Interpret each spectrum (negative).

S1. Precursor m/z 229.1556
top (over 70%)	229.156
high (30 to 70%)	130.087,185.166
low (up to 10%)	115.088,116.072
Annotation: Likely formula C11H22N2O3 ([M-H]-, ion C11H21N2O3-). Confidence 0.99. Retention time: 14.3 min.
Fragment ions: 115.088: C5H11N2O-; 116.072: C5H10NO2-; 130.087: C6H12NO2- (loss of C5H9NO); 185.166: C10H21N2O- (loss of CO2); 229.156: C11H21N2O3- precursor
Structure candidates for C11H22N2O3 [M-H]-, most likely first: 24% Valylleucine, CC(C)CC(NC(=O)C(N)C(C)C)C(=O)O; 15% ValylIsoleucine, CCC(C)C(NC(=O)C(N)C(C)C)C(=O)O; 3% Leucylvaline, CC(C)CC(N)C(=O)NC(C(=O)O)C(C)C; 58% not listed

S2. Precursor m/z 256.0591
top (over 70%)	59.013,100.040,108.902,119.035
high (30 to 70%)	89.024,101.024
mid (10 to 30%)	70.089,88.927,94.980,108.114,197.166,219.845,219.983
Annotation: Likely formula C8H15NO6 ([M+Cl]-, ion C8H15ClNO6-). Class: Organooxygen compounds. Confidence 0.95. Retention time: 14.7 min.
Fragment ions: 59.013: C2H3O2-; 89.024: C3H5O3-; 100.040: C4H6NO2-; 101.024: C4H5O3-; 119.035: C4H7O4-
Structure candidates for C8H15NO6 [M+Cl]-, most likely first: 30% N-acetylglucosamine, CC(=O)NC1C(O)OC(CO)C(O)C1O; 9% N-Acetyl-D-Mannosamine, CC(=O)NC(C=O)C(O)C(O)C(O)CO; 61% not listed

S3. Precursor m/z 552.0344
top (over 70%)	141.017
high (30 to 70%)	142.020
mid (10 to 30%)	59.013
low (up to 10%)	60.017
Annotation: Unassigned. Retention time: 15.9 min.

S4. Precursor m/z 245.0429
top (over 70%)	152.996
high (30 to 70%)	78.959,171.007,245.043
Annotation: The ion is C6H14O8P-. Confidence 1.00. Retention time: 16.0 min.
Fragment ions: 78.959: O3P-; 152.996: C3H6O5P- (loss of C3H8O3); 171.007: C3H8O6P- (loss of C3H6O2); 245.043: C6H14O8P- precursor

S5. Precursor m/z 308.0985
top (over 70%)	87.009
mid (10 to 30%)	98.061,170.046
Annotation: [M-H]- of N-acetylneuraminate (C11H19NO9); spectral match. CC(O)=NC1C(O)CC(O)(C(=O)O)OC1C(O)C(O)CO Could also be Aceneuramic acid (CC(=O)NC(C(O)CC(=O)C(=O)O)C(O)C(O)C(O)CO). Retention time: 16.8 min.
Fragment ions: 87.009: C3H3O3-; 98.061: C5H8NO-; 170.046: C7H8NO4-

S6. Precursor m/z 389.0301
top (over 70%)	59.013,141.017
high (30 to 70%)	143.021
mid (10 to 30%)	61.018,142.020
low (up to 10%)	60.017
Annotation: No annotation. Retention time: 17.8 min.

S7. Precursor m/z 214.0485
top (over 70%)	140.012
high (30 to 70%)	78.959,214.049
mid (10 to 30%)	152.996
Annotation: The ion is C5H13NO6P-. Class: Glycerophospholipids. Confidence 1.00. Retention time: 18.0 min.
Fragment ions: 78.959: O3P-; 140.012: C2H7NO4P- (loss of C3H6O2); 152.996: C3H6O5P- (loss of C2H7NO); 214.049: C5H13NO6P- precursor

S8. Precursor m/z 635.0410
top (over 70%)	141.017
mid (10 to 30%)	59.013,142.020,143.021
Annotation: Formula only (level 4): C18H14F2N8O16, [M-H]-. Retention time: 18.2 min.
Fragment ions: 59.013: C2H3O2-

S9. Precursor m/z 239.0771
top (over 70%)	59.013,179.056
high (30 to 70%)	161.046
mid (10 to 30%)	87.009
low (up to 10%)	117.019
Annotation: The ion is C8H15O8-. Class: Organooxygen compounds. Confidence 1.00. Retention time: 18.3 min.
Fragment ions: 59.013: C2H3O2-; 87.009: C3H3O3-; 117.019: C4H5O4-; 161.046: C6H9O5- (loss of C2H6O3); 179.056: C6H11O6- (loss of C2H4O2)

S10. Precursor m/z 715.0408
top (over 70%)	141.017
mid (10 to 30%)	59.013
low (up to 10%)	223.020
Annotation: Unassigned. Retention time: 19.8 min.

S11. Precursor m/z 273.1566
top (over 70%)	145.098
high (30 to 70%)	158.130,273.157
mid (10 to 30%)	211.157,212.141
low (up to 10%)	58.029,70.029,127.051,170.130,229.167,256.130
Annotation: The ion is C11H21N4O4-. Class: Carboxylic acids and derivatives. Confidence 1.00. Retention time: 20.1 min.
Fragment ions: 58.029: C2H4NO-; 70.029: C3H4NO-; 127.051: C5H7N2O2-; 145.098: C6H13N2O2-; 158.130: C7H16N3O-; 170.130: C8H16N3O-; 211.157: C10H19N4O- (loss of CH2O3); 212.141: C10H18N3O2- (loss of CH3NO2); 229.167: C10H21N4O2- (loss of CO2); 256.130: C11H18N3O4- (loss of NH3); 273.157: C11H21N4O4- precursor

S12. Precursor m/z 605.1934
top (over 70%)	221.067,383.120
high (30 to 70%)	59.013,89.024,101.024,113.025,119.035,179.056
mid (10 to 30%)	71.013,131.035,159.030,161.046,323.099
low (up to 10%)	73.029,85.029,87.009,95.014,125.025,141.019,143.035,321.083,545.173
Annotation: The ion is C22H37O19-. Class: Organooxygen compounds. Confidence 0.99. Retention time: 20.4 min.
Fragment ions: 59.013: C2H3O2-; 71.013: C3H3O2-; 73.029: C3H5O2-; 85.029: C4H5O2-; 87.009: C3H3O3-; 89.024: C3H5O3-; 95.014: C5H3O2-; 101.024: C4H5O3-; 113.025: C5H5O3-; 119.035: C4H7O4-; 125.025: C6H5O3-; 131.035: C5H7O4-; 141.019: C6H5O4-; 143.035: C6H7O4-; 159.030: C6H7O5-; 161.046: C6H9O5-; 179.056: C6H11O6-; 221.067: C8H13O7-; 321.083: C12H17O10-; 323.099: C12H19O10-; 383.120: C14H23O12-; 545.173: C20H33O17- (loss of C2H4O2)

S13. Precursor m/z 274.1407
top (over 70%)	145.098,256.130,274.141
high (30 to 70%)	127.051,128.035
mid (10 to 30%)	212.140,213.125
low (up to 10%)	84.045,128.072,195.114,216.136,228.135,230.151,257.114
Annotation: The ion is C11H20N3O5-. Class: Carboxylic acids and derivatives. Confidence 1.00. Retention time: 20.4 min.
Fragment ions: 84.045: C4H6NO-; 127.051: C5H7N2O2-; 128.035: C5H6NO3-; 128.072: C6H10NO2-; 145.098: C6H13N2O2-; 195.114: C10H15N2O2- (loss of CH5NO3); 212.140: C10H18N3O2- (loss of CH2O3); 213.125: C10H17N2O3- (loss of CH3NO2); 216.136: C9H18N3O3- (loss of C2H2O2); 228.135: C10H18N3O3- (loss of CH2O2); 230.151: C10H20N3O3- (loss of CO2); 256.130: C11H18N3O4- (loss of H2O); 257.114: C11H17N2O5- (loss of NH3); 274.141: C11H20N3O5- precursor

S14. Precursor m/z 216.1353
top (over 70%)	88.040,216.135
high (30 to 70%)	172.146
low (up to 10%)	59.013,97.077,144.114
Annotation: The ion is C9H18N3O3-. Confidence 1.00. Retention time: 20.4 min.
Fragment ions: 59.013: C2H3O2-; 88.040: C3H6NO2-; 97.077: C5H9N2-; 144.114: C6H14N3O- (loss of C3H4O2); 172.146: C8H18N3O- (loss of CO2); 216.135: C9H18N3O3- precursor

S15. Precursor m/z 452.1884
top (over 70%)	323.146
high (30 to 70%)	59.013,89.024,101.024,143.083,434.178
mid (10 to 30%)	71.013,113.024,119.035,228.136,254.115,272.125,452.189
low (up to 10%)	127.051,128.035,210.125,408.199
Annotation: Likely formula C17H31N3O11 ([M-H]-, ion C17H30N3O11-). Confidence 1.00. Retention time: 20.9 min.
Fragment ions: 59.013: C2H3O2-; 71.013: C3H3O2-; 89.024: C3H5O3-; 101.024: C4H5O3-; 113.024: C5H5O3-; 119.035: C4H7O4-; 127.051: C5H7N2O2-; 128.035: C5H6NO3-; 143.083: C6H11N2O2-; 210.125: C10H16N3O2-; 228.136: C10H18N3O3-; 254.115: C11H16N3O4-; 272.125: C11H18N3O5-; 323.146: C12H23N2O8-; 408.199: C16H30N3O9- (loss of CO2); 434.178: C17H28N3O10- (loss of H2O); 452.189: C17H30N3O11- precursor

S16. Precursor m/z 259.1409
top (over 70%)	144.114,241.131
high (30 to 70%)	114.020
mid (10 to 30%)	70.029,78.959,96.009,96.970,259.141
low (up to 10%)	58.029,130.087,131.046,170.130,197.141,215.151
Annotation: The ion is C10H19N4O4-. Class: Carboxylic acids and derivatives. Confidence 0.99. Retention time: 21.0 min.
Fragment ions: 58.029: C2H4NO-; 70.029: C3H4NO-; 96.009: C4H2NO2-; 114.020: C4H4NO3-; 130.087: C6H12NO2-; 131.046: C4H7N2O3-; 144.114: C6H14N3O-; 170.130: C8H16N3O- (loss of C2H3NO3); 197.141: C9H17N4O- (loss of CH2O3); 215.151: C9H19N4O2- (loss of CO2); 241.131: C10H17N4O3- (loss of H2O); 259.141: C10H19N4O4- precursor

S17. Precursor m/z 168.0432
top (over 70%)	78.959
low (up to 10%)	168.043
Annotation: Likely formula C4H12NO4P ([M-H]-, ion C4H11NO4P-). Confidence 0.93. Retention time: 21.7 min.
Fragment ions: 78.959: O3P- (loss of C4H11NO); 168.043: C4H11NO4P- precursor
Structure candidates for C4H12NO4P [M-H]-, most likely first: 16% Demanyl phosphate, CN(C)CCOP(=O)(O)O; 5% 3-aminobutan-2-yl dihydrogen phosphate, CC(N)C(C)OP(=O)(O)O; 79% not listed

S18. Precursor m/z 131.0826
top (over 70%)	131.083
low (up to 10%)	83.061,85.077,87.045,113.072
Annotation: The ion is C5H11N2O2-. Class: Carboxylic acids and derivatives. Confidence 1.00. Retention time: 22.6 min.
Fragment ions: 83.061: C4H7N2- (loss of CH4O2); 85.077: C4H9N2- (loss of CH2O2); 87.045: C4H7O2- (loss of CH4N2); 113.072: C5H9N2O- (loss of H2O); 131.083: C5H11N2O2- precursor

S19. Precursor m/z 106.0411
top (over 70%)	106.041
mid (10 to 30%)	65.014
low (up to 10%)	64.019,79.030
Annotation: Likely formula C5H5N3 ([M-H]-, ion C5H4N3-). Confidence 0.98. Retention time: 22.6 min.
Fragment ions: 64.019: C4H2N- (loss of CH2N2); 65.014: C3HN2- (loss of C2H3N); 79.030: C4H3N2- (loss of HCN); 106.041: C5H4N3- precursor
Structure candidates for C5H5N3 [M-H]-, most likely first: 6% 2-(1-aminoethylidene)propanedinitrile, CC(N)=C(C#N)C#N; 5% CC(CC#N)=NC#N (in silico); 89% not listed

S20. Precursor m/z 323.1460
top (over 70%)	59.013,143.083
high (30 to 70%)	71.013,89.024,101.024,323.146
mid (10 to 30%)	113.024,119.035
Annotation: The ion is C12H23N2O8-. Confidence 0.99. Retention time: 22.9 min.
Fragment ions: 59.013: C2H3O2-; 71.013: C3H3O2-; 89.024: C3H5O3-; 101.024: C4H5O3-; 113.024: C5H5O3-; 119.035: C4H7O4-; 143.083: C6H11N2O2-; 323.146: C12H23N2O8- precursor

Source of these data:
Organism: Mus musculus
Acquired on: Thermo Exactive Plus Orbitrap
Study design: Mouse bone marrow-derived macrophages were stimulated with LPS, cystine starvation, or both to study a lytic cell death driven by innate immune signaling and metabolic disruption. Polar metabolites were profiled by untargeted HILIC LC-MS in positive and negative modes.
This injection: genotype: wild type; treatment: cystine starvation plus LPS; time: 9 h; method: HILIC, negative mode; material: bone marrow-derived macrophages
Data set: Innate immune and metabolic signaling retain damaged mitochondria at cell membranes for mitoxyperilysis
